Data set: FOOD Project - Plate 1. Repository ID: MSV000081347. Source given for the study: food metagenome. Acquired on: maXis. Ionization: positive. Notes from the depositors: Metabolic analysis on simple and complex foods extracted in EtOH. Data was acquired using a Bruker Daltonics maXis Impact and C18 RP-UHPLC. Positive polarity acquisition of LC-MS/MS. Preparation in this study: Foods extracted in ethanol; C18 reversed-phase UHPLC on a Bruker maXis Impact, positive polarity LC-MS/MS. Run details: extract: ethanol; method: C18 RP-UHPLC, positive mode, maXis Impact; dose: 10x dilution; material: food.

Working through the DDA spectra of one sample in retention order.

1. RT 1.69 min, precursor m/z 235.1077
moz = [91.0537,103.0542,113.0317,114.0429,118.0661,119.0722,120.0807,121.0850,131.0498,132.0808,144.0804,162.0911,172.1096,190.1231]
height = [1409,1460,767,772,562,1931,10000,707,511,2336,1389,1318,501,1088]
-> Ion C12H15N2O3+, likely [M+H]+ of C12H14N2O3; structure open. Class: Carboxylic acids and derivatives.
Candidates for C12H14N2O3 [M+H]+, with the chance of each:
CYCLO(-PHE-SER), O=C1NC(Cc2ccccc2)C(=O)NC1CO 0.43
6-benzyl-3-hydroxy-3-methylpiperazine-2,5-dione, CC1(O)NC(=O)C(Cc2ccccc2)NC1=O 0.06
NC(CO)C1=NC(Cc2ccccc2)C(=O)O1 (in silico) 0.03
not listed 0.48
Peaks:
91.0537: C7H7+
103.0542: C8H7+
118.0661: C8H8N+
119.0722: C8H9N+•
120.0807: C8H10N+
131.0498: C9H7O+
132.0808: C9H10N+
144.0804: C10H10N+ (loss of C2H5NO3)
162.0911: C10H12NO+ (loss of C2H3NO2)

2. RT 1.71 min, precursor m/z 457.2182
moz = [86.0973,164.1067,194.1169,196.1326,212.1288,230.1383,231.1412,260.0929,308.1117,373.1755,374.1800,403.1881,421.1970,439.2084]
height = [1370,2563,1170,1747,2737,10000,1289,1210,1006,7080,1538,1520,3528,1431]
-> Ion C21H33N2O9+, likely [M+H]+ of C21H32N2O9; structure open. Class: Carboxylic acids and derivatives.
Peaks:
86.0973: C5H12N+
164.1067: C10H14NO+
194.1169: C11H16NO2+
196.1326: C11H18NO2+
212.1288: C11H18NO3+
230.1383: C11H20NO4+
373.1755: C20H25N2O5+ (loss of CH8O4)
421.1970: C21H29N2O7+ (loss of 2 H2O)
439.2084: C21H31N2O8+ (loss of H2O)

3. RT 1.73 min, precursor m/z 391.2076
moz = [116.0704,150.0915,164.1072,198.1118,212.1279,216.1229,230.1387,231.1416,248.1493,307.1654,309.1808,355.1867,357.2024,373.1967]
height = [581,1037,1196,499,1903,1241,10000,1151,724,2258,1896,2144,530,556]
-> Ion C17H31N2O8+, likely [M+H]+ of C17H30N2O8; structure open. Class: Carboxylic acids and derivatives.
Candidates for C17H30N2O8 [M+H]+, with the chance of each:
CC(C)CC(NCC(=O)C(O)C(O)C(O)CO)C(=O)N1CCCC1C(=O)O (in silico) 0.17
CCC(C)C(NCC(=O)C(O)C(O)C(O)CO)C(=O)N1CCCC1C(=O)O (in silico) 0.03
not listed 0.80
Peaks:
116.0704: C5H10NO2+
150.0915: C9H12NO+
164.1072: C10H14NO+
198.1118: C10H16NO3+
212.1279: C11H18NO3+
216.1229: C10H18NO4+
230.1387: C11H20NO4+
248.1493: C11H22NO5+
307.1654: C16H23N2O4+ (loss of CH8O4)
309.1808: C16H25N2O4+ (loss of CH6O4)
355.1867: C17H27N2O6+ (loss of 2 H2O)
373.1967: C17H29N2O7+ (loss of H2O)

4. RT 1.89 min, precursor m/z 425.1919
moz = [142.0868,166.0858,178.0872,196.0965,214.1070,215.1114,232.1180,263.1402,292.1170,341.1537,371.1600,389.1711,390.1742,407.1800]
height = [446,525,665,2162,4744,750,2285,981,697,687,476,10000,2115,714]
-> Ion C20H29N2O8+, likely [M+H]+ of C20H28N2O8; structure open. Class: Carboxylic acids and derivatives.
Candidates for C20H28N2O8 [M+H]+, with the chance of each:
O=C(O)C(Cc1ccccc1)NC(=O)C1CCCN1CC(=O)C(O)C(O)C(O)CO (in silico) 0.18
O=C(O)C(Cc1ccccc1)NC(=O)C1CCCN1CC1(O)OC(CO)C(O)C1O (in silico) 0.06
not listed 0.76
Peaks:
142.0868: C7H12NO2+
166.0858: C9H12NO2+
178.0872: C10H12NO2+
196.0965: C10H14NO3+
214.1070: C10H16NO4+
232.1180: C10H18NO5+
371.1600: C20H23N2O5+ (loss of 3 H2O)
389.1711: C20H25N2O6+ (loss of 2 H2O)

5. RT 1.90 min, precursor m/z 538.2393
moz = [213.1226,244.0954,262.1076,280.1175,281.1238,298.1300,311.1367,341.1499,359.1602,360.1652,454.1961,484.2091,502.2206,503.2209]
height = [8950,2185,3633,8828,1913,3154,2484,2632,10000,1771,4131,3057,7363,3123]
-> Ion C25H36N3O10+, likely [M+H]+ of C25H35N3O10; structure open.
Candidates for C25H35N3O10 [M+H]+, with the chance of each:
O=C(CNC(Cc1ccc(O)cc1)C(=O)N1CCCC1C(=O)N1CCCC1C(=O)O)C(O)C(O)C(O)CO (in silico) 0.21
not listed 0.79
Peaks:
213.1226: C10H17N2O3+
262.1076: C14H16NO4+
280.1175: C14H18NO5+
311.1367: C15H21NO6+•
341.1499: C19H21N2O4+
359.1602: C19H23N2O5+
454.1961: C24H28N3O6+ (loss of CH8O4)
484.2091: C25H30N3O7+ (loss of 3 H2O)

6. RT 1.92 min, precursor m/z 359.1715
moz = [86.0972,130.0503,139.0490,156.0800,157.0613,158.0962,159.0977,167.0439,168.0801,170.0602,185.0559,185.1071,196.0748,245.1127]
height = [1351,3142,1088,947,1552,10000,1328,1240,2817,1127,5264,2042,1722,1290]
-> Ion C18H23N4O4+, likely [M+H]+ of C18H22N4O4; structure open. Class: Carboxylic acids and derivatives.
Candidates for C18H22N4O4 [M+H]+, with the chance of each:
CC1NC(C(=O)NC(CCC(N)=O)C(=O)O)Cc2c1[nH]c1ccccc21 (in silico) 0.18
not listed 0.82
Peaks:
86.0972: C5H12N+
130.0503: C5H8NO3+
156.0800: C11H10N+
157.0613: C6H9N2O3+
158.0962: C11H12N+
168.0801: C12H10N+
170.0602: C11H8NO+
185.0559: C7H9N2O4+
185.1071: C12H13N2+

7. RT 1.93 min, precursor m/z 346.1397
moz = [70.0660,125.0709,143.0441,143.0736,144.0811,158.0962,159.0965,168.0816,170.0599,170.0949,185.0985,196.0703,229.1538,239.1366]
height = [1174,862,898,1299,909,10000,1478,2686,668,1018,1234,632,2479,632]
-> Ion C17H20N3O5+, likely [M+H]+ of C17H19N3O5; structure open. Class: Carboxylic acids and derivatives.
Candidates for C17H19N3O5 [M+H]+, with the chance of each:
CC1NC(C(=O)NC(CC(=O)O)C(=O)O)Cc2c1[nH]c1ccccc21 (in silico) 0.22
not listed 0.78
Peaks:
70.0660: C4H8N+
125.0709: C6H9N2O+
143.0736: C10H9N+•
144.0811: C10H10N+
158.0962: C11H12N+
168.0816: C12H10N+
170.0599: C11H8NO+

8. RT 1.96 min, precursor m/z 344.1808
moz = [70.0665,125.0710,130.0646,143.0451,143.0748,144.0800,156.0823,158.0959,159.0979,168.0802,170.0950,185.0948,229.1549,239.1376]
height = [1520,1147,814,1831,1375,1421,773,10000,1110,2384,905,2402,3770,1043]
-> Ion C15H26N3O6+, likely [M+H]+ of C15H25N3O6; structure open.
Peaks:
125.0710: C6H9N2O+
130.0646: C9H8N+
143.0451: C5H7N2O3+
144.0800: C10H10N+
158.0959: C11H12N+
168.0802: C12H10N+
185.0948: C11H11N3+•
229.1549: C11H21N2O3+

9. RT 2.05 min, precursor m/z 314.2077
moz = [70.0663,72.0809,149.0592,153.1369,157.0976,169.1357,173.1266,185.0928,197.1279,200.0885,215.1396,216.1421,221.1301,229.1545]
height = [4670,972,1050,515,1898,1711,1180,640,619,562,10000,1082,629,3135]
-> Ion C15H28N3O4+, likely [M+H]+ of C15H27N3O4; structure open.
Candidates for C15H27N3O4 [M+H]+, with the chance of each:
Val-Pro-Val, CC(C)C(N)C(=O)N1CCCC1C(=O)NC(C(=O)O)C(C)C 0.22
Pro-Val-Val, CC(C)C(NC(=O)C(NC(=O)C1CCCN1)C(C)C)C(=O)O 0.06
not listed 0.72
Peaks:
72.0809: C4H10N+
149.0592: C9H9O2+
157.0976: C7H13N2O2+
185.0928: C8H13N2O3+
197.1279: C10H17N2O2+
215.1396: C10H19N2O3+ (loss of C5H9NO)
229.1545: C11H21N2O3+ (loss of C4H7NO)

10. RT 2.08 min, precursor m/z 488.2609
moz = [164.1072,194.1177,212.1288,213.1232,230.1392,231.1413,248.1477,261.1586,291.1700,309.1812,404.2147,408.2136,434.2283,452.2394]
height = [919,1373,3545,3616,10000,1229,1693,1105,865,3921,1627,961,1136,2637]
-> Ion C22H38N3O9+, likely [M+H]+ of C22H37N3O9; structure open.
Candidates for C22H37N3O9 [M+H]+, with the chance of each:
CC(C)CC(NCC(=O)C(O)C(O)C(O)CO)C(=O)N1CCCC1C(=O)N1CCCC1C(=O)O (in silico) 0.10
CCC(C)C(NCC(=O)C(O)C(O)C(O)CO)C(=O)N1CCCC1C(=O)N1CCCC1C(=O)O (in silico) 0.06
not listed 0.84
Peaks:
164.1072: C10H14NO+
194.1177: C11H16NO2+
212.1288: C11H18NO3+
213.1232: C10H17N2O3+
230.1392: C11H20NO4+
291.1700: C16H23N2O3+
309.1812: C16H25N2O4+
404.2147: C18H32N2O8+•
408.2136: C20H30N3O6+ (loss of C2H8O3)
434.2283: C22H32N3O6+ (loss of 3 H2O)
452.2394: C22H34N3O7+ (loss of 2 H2O)

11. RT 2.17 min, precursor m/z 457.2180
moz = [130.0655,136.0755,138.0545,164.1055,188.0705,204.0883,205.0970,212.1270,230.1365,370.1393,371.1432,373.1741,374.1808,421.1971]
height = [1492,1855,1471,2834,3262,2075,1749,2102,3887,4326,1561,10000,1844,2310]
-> The ion is C21H33N2O9+. This ion alone may not settle the call.
Peaks:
130.0655: C9H8N+
136.0755: C8H10NO+
138.0545: C7H8NO2+
188.0705: C11H10NO2+
205.0970: C11H13N2O2+
373.1741: C17H27NO8+•
374.1808: C17H28NO8+ (loss of C4H5NO)
421.1971: C21H29N2O7+ (loss of 2 H2O)

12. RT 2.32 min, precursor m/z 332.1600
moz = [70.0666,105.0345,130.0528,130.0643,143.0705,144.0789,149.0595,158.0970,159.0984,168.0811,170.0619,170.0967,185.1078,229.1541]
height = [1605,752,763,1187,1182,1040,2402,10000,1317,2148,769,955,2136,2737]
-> Ion C17H22N3O4+, likely [M+H]+ of C17H21N3O4; structure open.
Candidates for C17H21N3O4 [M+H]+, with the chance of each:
CC1NC(C(=O)NC(C(=O)O)C(C)O)Cc2c1[nH]c1ccccc21 (in silico) 0.20
not listed 0.80
Peaks:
105.0345: C7H5O+
130.0643: C9H8N+
143.0705: C7H11O3+
149.0595: C9H9O2+
158.0970: C11H12N+
168.0811: C12H10N+
170.0967: C12H12N+
185.1078: C12H13N2+

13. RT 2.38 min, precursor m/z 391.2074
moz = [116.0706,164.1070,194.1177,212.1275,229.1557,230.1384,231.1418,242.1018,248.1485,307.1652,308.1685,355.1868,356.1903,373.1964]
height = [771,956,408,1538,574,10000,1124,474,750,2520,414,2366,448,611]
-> Ion C17H31N2O8+, likely [M+H]+ of C17H30N2O8; structure open. Class: Carboxylic acids and derivatives.
Candidates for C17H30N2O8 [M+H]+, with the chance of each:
CC(C)CC(NCC(=O)C(O)C(O)C(O)CO)C(=O)N1CCCC1C(=O)O (in silico) 0.17
CCC(C)C(NCC(=O)C(O)C(O)C(O)CO)C(=O)N1CCCC1C(=O)O (in silico) 0.03
not listed 0.80
Peaks:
116.0706: C5H10NO2+
164.1070: C10H14NO+
194.1177: C11H16NO2+
212.1275: C11H18NO3+
229.1557: C11H21N2O3+
230.1384: C11H20NO4+
242.1018: C11H16NO5+
248.1485: C11H22NO5+
307.1652: C16H23N2O4+ (loss of CH8O4)
355.1868: C17H27N2O6+ (loss of 2 H2O)
373.1964: C17H29N2O7+ (loss of H2O)

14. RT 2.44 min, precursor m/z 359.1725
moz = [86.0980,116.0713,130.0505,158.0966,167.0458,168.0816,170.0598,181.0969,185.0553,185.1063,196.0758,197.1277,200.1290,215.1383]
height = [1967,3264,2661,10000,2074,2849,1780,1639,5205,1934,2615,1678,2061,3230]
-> Ion C18H23N4O4+, likely [M+H]+ of C18H22N4O4; structure open. Class: Carboxylic acids and derivatives.
Candidates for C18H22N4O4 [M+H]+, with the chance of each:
CC1NC(C(=O)NC(CCC(N)=O)C(=O)O)Cc2c1[nH]c1ccccc21 (in silico) 0.18
not listed 0.82
Peaks:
116.0713: C5H10NO2+
130.0505: C5H8NO3+
158.0966: C11H12N+
167.0458: C7H7N2O3+
168.0816: C12H10N+
170.0598: C11H8NO+
181.0969: C9H13N2O2+
185.0553: C7H9N2O4+
196.0758: C13H10NO+
197.1277: C10H17N2O2+
200.1290: C10H18NO3+
215.1383: C10H19N2O3+

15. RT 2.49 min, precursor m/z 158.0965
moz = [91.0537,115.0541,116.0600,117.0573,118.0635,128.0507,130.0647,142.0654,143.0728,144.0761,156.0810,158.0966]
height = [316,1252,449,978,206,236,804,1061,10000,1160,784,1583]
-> The ion is C11H12N+. May be an in-source fragment.
Peaks:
115.0541: C9H7+ (loss of C2H5N)
130.0647: C9H8N+ (loss of C2H4)
142.0654: C10H8N+ (loss of CH4)
143.0728: C10H9N+•
158.0966: C11H12N+ (precursor)

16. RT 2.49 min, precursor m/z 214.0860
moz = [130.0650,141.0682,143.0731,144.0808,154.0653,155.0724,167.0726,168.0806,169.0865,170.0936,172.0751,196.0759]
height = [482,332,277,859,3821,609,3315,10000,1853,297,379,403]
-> The ion is C13H12NO2+.
Peaks:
130.0650: C9H8N+ (loss of C4H4O2)
144.0808: C10H10N+ (loss of C3H2O2)
154.0653: C11H8N+ (loss of C2H4O2)
167.0726: C12H9N+•
168.0806: C12H10N+ (loss of CH2O2)
196.0759: C13H10NO+ (loss of H2O)

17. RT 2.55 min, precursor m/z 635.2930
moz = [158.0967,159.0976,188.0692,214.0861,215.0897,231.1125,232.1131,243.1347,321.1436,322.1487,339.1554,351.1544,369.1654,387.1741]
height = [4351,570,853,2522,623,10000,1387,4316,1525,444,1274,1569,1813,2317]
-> No annotation.

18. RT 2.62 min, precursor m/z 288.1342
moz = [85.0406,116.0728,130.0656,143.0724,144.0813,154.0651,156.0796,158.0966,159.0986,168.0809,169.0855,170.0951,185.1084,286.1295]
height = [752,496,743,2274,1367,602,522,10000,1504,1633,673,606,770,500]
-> The ion is C15H18N3O3+.
Peaks:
85.0406: C3H5N2O+
130.0656: C9H8N+
143.0724: C10H9N+•
144.0813: C10H10N+
154.0651: C11H8N+
158.0966: C11H12N+
168.0809: C12H10N+

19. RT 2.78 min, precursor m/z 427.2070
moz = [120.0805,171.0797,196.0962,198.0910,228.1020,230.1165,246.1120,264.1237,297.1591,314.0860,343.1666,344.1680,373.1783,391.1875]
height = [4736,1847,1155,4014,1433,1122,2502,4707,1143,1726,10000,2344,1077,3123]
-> Ion C20H31N2O8+, likely [M+H]+ of C20H30N2O8; structure open. Class: Carboxylic acids and derivatives.
Candidates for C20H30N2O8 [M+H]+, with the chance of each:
CC(C)C(NC(=O)C(Cc1ccccc1)NCC(=O)C(O)C(O)C(O)CO)C(=O)O (in silico) 0.13
not listed 0.87
Peaks:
120.0805: C8H10N+
171.0797: C12H11O+
196.0962: C10H14NO3+
198.0910: C13H12NO+
228.1020: C14H14NO2+
246.1120: C14H16NO3+
264.1237: C14H18NO4+
297.1591: C18H21N2O2+
343.1666: C19H23N2O4+ (loss of CH8O4)
391.1875: C20H27N2O6+ (loss of 2 H2O)

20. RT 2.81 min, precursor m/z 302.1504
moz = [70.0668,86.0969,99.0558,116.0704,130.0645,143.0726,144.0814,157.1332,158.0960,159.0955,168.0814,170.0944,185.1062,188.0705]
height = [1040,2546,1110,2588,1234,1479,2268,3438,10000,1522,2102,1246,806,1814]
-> Ion C16H20N3O3+, likely [M+H]+ of C16H19N3O3; structure open. Class: Harmala alkaloids.
Candidates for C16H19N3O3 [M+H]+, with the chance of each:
CC(NC(=O)C1Cc2c([nH]c3ccccc23)C(C)N1)C(=O)O (in silico) 0.19
not listed 0.81
Peaks:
86.0969: C5H12N+
99.0558: C4H7N2O+
116.0704: C5H10NO2+
130.0645: C9H8N+
143.0726: C10H9N+•
144.0814: C10H10N+
158.0960: C11H12N+
168.0814: C12H10N+
188.0705: C11H10NO2+

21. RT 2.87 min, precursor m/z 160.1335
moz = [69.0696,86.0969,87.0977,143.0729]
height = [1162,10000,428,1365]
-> The ion is C8H18NO2+.
Peaks:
69.0696: C5H9+ (loss of C3H9NO2)
86.0969: C5H12N+ (loss of C3H6O2)

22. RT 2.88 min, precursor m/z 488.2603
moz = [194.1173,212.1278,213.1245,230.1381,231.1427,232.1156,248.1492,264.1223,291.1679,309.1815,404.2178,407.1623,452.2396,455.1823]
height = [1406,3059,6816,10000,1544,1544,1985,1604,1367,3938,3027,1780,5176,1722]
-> Ion C22H38N3O9+, likely [M+H]+ of C22H37N3O9; structure open.
Candidates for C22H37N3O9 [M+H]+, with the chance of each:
CC(C)CC(NCC(=O)C(O)C(O)C(O)CO)C(=O)N1CCCC1C(=O)N1CCCC1C(=O)O (in silico) 0.10
CCC(C)C(NCC(=O)C(O)C(O)C(O)CO)C(=O)N1CCCC1C(=O)N1CCCC1C(=O)O (in silico) 0.06
not listed 0.84
Peaks:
194.1173: C11H16NO2+
212.1278: C11H18NO3+
213.1245: C10H17N2O3+
230.1381: C11H20NO4+
248.1492: C11H22NO5+
264.1223: C14H18NO4+
309.1815: C16H25N2O4+
404.2178: C21H30N3O5+ (loss of CH8O4)
452.2396: C22H34N3O7+ (loss of 2 H2O)

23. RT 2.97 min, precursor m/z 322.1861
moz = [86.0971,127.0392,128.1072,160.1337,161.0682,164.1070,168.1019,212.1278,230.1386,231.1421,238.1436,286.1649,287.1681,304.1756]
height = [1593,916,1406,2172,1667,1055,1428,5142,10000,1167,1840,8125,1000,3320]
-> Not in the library, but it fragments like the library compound (CC(C)(C)C(N)C(=O)OCC(=O)C(O)C(O)C(O)CO) offset by +28.0313 = +C2H4. Likely C14H27NO7, observed as [M+H]+. Treat the relationship as a lead only.
Peaks:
86.0971: C5H12N+
128.1072: C7H14NO+
160.1337: C8H18NO2+
164.1070: C10H14NO+
168.1019: C9H14NO2+
212.1278: C11H18NO3+
230.1386: C11H20NO4+ (loss of C3H8O3)
238.1436: C13H20NO3+ (loss of CH8O4)
286.1649: C14H24NO5+ (loss of 2 H2O)
304.1756: C14H26NO6+ (loss of H2O)

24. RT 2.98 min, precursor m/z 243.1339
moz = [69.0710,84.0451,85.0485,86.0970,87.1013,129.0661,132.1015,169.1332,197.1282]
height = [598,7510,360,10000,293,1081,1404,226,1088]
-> The ion is C11H19N2O4+. Class: Carboxylic acids and derivatives.
Peaks:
84.0451: C4H6NO+
86.0970: C5H12N+
129.0661: C5H9N2O2+
132.1015: C6H14NO2+
197.1282: C10H17N2O2+ (loss of CH2O2)

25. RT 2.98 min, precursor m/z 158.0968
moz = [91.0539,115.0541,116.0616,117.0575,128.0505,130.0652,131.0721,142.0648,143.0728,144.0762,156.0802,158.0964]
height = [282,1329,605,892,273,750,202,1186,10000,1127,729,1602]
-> The ion is C11H12N+. May be an in-source fragment.
Peaks:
115.0541: C9H7+ (loss of C2H5N)
130.0652: C9H8N+ (loss of C2H4)
142.0648: C10H8N+ (loss of CH4)
143.0728: C10H9N+•
158.0964: C11H12N+ (precursor)

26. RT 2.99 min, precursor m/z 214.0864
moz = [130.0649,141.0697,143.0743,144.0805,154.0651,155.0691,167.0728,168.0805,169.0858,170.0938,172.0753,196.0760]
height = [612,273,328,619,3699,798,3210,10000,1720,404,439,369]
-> Ion C13H12NO2+, likely [M+H]+ of C13H11NO2; structure open.
Candidates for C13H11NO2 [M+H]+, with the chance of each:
5-(1H-indol-3-yl)penta-2,4-dienoic acid, O=C(O)C=CC=Cc1c[nH]c2ccccc12 0.07
2-(3H-pyrrolo[1,2-a]indol-3-yl)acetic acid, O=C(O)CC1C=Cn2c1cc1ccccc12 0.05
not listed 0.88
Peaks:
130.0649: C9H8N+ (loss of C4H4O2)
144.0805: C10H10N+ (loss of C3H2O2)
154.0651: C11H8N+ (loss of C2H4O2)
167.0728: C12H9N+•
168.0805: C12H10N+ (loss of CH2O2)
172.0753: C11H10NO+ (loss of C2H2O)

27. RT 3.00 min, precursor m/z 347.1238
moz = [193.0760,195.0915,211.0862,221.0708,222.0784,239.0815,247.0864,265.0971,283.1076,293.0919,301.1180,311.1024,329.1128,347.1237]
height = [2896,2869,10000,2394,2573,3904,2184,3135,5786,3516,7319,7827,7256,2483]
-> Ion C17H19N2O6+, likely [M+H]+ of C17H18N2O6; structure open.
Candidates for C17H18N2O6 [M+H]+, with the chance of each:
O=C(O)c1cc2c([nH]c3ccccc32)c(C(O)CC(O)C(O)CO)n1 (in silico) 0.14
not listed 0.86
Peaks:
193.0760: C13H9N2+
195.0915: C13H11N2+
211.0862: C13H11N2O+
221.0708: C14H9N2O+
222.0784: C14H10N2O+•
239.0815: C14H11N2O2+
247.0864: C16H11N2O+
265.0971: C16H13N2O2+ (loss of CH6O4)
283.1076: C16H15N2O3+ (loss of CH2O2 + H2O)
293.0919: C17H13N2O3+ (loss of 3 H2O)
301.1180: C16H17N2O4+ (loss of CH2O2)
311.1024: C17H15N2O4+ (loss of 2 H2O)
329.1128: C17H17N2O5+ (loss of H2O)
347.1237: C17H19N2O6+ (precursor)

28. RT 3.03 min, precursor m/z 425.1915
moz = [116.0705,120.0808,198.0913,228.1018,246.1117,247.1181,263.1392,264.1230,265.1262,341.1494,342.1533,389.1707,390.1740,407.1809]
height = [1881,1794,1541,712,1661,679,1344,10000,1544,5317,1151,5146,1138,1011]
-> Ion C20H29N2O8+, likely [M+H]+ of C20H28N2O8; structure open. Class: Carboxylic acids and derivatives.
Candidates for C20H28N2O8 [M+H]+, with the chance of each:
O=C(CNC(Cc1ccccc1)C(=O)N1CCCC1C(=O)O)C(O)C(O)C(O)CO (in silico) 0.19
O=C(O)C1CCCN1C(=O)C(Cc1ccccc1)NCC1(O)OC(CO)C(O)C1O (in silico) 0.04
not listed 0.77
Peaks:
116.0705: C5H10NO2+
120.0808: C8H10N+
198.0913: C13H12NO+
228.1018: C14H14NO2+
246.1117: C14H16NO3+
247.1181: C11H19O6+
263.1392: C14H19N2O3+
264.1230: C14H18NO4+
341.1494: C19H21N2O4+ (loss of CH8O4)
389.1707: C20H25N2O6+ (loss of 2 H2O)
407.1809: C20H27N2O7+ (loss of H2O)

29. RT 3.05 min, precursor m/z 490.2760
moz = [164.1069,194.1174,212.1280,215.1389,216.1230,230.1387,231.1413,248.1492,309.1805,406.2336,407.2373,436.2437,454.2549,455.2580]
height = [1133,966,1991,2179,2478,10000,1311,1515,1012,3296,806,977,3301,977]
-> Ion C22H40N3O9+, likely [M+H]+ of C22H39N3O9; structure open. Class: Carboxylic acids and derivatives.
Peaks:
164.1069: C10H14NO+
194.1174: C11H16NO2+
212.1280: C11H18NO3+
215.1389: C10H19N2O3+
216.1230: C10H18NO4+
230.1387: C11H20NO4+
248.1492: C11H22NO5+
309.1805: C16H25N2O4+
406.2336: C21H32N3O5+ (loss of CH8O4)
436.2437: C22H34N3O6+ (loss of 3 H2O)
454.2549: C22H36N3O7+ (loss of 2 H2O)

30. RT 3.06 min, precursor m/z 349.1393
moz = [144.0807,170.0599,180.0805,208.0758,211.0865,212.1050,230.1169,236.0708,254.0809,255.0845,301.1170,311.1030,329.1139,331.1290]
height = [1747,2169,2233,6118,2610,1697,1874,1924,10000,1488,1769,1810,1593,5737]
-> Ion C17H21N2O6+, likely [M+H]+ of C17H20N2O6; structure open.
Peaks:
144.0807: C10H10N+
170.0599: C11H8NO+
180.0805: C13H10N+
208.0758: C14H10NO+
211.0865: C13H11N2O+
212.1050: C11H16O4+•
230.1169: C14H16NO2+
236.0708: C15H10NO2+
254.0809: C15H12NO3+ (loss of C2H9NO3)
331.1290: C17H19N2O5+ (loss of H2O)

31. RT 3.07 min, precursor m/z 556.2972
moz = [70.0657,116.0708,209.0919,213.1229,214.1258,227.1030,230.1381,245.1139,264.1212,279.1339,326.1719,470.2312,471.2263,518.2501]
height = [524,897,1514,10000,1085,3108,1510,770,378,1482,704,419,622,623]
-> Ion C25H42N5O9+, likely [M+H]+ of C25H41N5O9; structure open.
Candidates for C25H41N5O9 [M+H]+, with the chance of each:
CC(=O)NC(C(=O)NC(C(=O)NC(C(=O)N1CCCC1C(=O)N1CCCC1C(=O)O)C(C)C)C(C)O)C(C)O (in silico) 0.21
not listed 0.79
Peaks:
70.0657: C4H8N+
116.0708: C5H10NO2+
209.0919: C10H13N2O3+
213.1229: C10H17N2O3+
227.1030: C10H15N2O4+
230.1381: C11H20NO4+
245.1139: C10H17N2O5+
279.1339: C14H19N2O4+
326.1719: C15H24N3O5+

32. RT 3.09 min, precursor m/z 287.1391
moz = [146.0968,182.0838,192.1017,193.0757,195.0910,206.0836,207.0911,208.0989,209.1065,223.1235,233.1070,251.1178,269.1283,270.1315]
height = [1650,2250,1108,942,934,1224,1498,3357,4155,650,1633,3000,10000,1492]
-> Ion C16H19N2O3+, likely [M+H]+ of C16H18N2O3; structure open. Class: Harmala alkaloids.
Candidates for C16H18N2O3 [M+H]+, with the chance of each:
5-(9H-pyrido[3,4-b]indol-1-yl)pentane-1,2,5-triol, OCC(O)CCC(O)c1nccc2c1[nH]c1ccccc12 (in silico) 0.07
CC(C(O)CO)C(O)c1nccc2c1[nH]c1ccccc12 (in silico) 0.05
OCC(O)C(O)CCc1nccc2c1[nH]c1ccccc12 (in silico) 0.03
not listed 0.85
Peaks:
146.0968: C10H12N+
182.0838: C12H10N2+•
192.1017: C11H14NO2+ (loss of C5H5NO)
193.0757: C13H9N2+ (loss of C3H10O3)
195.0910: C13H11N2+ (loss of C3H8O3)
206.0836: C14H10N2+•
207.0911: C14H11N2+ (loss of C2H8O3)
208.0989: C14H12N2+•
209.1065: C14H13N2+ (loss of C2H6O3)
223.1235: C15H15N2+ (loss of CH2O2 + H2O)
233.1070: C16H13N2+ (loss of 3 H2O)
251.1178: C16H15N2O+ (loss of 2 H2O)
269.1283: C16H17N2O2+ (loss of H2O)

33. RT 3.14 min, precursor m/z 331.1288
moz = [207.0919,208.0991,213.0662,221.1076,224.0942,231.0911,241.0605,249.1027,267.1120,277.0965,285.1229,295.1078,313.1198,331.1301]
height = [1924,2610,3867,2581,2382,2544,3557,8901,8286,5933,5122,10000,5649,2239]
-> The ion is C17H19N2O5+. Class: Harmala alkaloids.
Peaks:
207.0919: C14H11N2+
208.0991: C14H12N2+•
213.0662: C12H9N2O2+
221.1076: C15H13N2+
224.0942: C14H12N2O+•
231.0911: C16H11N2+
241.0605: C13H9N2O3+ (loss of C4H10O2)
249.1027: C16H13N2O+ (loss of CH6O4)
267.1120: C16H15N2O2+ (loss of CH2O2 + H2O)
277.0965: C17H13N2O2+ (loss of 3 H2O)
285.1229: C16H17N2O3+ (loss of CH2O2)
295.1078: C17H15N2O3+ (loss of 2 H2O)
331.1301: C17H19N2O5+ (precursor)
